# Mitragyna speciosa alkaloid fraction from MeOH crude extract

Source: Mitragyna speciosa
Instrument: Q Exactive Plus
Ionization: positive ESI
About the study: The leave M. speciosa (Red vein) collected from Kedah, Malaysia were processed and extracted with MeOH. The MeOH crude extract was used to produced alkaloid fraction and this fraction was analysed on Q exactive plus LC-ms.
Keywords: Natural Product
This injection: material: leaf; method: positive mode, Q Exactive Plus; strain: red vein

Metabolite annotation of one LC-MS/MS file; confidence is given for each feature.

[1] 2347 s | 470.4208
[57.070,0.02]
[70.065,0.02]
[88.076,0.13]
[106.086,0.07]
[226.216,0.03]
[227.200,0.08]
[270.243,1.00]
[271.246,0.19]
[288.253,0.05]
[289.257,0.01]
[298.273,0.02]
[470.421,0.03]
Composition C28H56NO4+; not identified further. Likely class: Fatty Acyls.

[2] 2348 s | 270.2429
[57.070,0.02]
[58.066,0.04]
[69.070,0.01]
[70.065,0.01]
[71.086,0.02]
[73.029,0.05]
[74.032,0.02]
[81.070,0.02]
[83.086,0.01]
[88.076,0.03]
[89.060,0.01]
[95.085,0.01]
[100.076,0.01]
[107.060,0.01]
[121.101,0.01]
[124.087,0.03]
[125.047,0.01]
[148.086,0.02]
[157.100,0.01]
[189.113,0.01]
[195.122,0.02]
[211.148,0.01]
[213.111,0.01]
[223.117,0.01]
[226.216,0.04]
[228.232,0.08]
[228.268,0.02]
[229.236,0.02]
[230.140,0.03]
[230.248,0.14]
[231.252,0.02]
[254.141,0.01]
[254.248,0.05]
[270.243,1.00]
Fragment formulas: 228.232 C14H30NO+, 226.216 C14H28NO+, 88.076 C4H10NO+, 73.029 C3H5O2+, 58.066 C3H8N+, 57.070 C4H9+. Composition C16H32NO2+; not identified further.
Ranked candidates: Cioteronel, CCC(CCCCC1CCC2CC(=O)CC12)OC as [M+NH4]+ 0.06 | Lauryl diethanolamide, CCCCCCCCCCCC(=O)N(CCO)CCO as [M+H-H2O]+ 0.05 | other 0.89

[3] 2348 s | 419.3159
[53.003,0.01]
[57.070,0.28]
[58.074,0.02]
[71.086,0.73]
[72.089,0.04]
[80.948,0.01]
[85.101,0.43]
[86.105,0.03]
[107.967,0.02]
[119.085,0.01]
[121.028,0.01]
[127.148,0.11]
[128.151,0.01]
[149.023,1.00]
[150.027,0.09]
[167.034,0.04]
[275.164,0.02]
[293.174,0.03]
Formula only (level 4): C26H42O4, [M+H]+.

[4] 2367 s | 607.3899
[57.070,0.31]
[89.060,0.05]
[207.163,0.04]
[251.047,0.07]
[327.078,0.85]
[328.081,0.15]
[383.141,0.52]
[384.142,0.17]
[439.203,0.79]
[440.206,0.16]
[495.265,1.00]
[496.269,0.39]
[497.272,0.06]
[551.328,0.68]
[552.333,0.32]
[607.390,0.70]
Fragments: 495.265 C30H40O4P+, 439.203 C26H32O4P+, 327.078 C18H16O4P+. Ion C38H56O4P+, likely [M+H]+ of C38H55O4P; structure open. Likely class: Organic phosphoric acids and derivatives.
Ranked candidates for C38H55O4P [M+H]+: CC(C)(C)c1ccc(OP(=O)(Oc2ccc(C(C)(C)C)cc2C(C)(C)C)Oc2ccc(C(C)(C)C)cc2C(C)(C)C)cc1 (in silico) 0.15 | (2-tert-butylphenyl) bis(2,4-ditert-butylphenyl) phosphate, CC(C)(C)c1ccc(OP(=O)(Oc2ccccc2C(C)(C)C)Oc2ccc(C(C)(C)C)cc2C(C)(C)C)c(C(C)(C)C)c1 0.14 | other 0.71
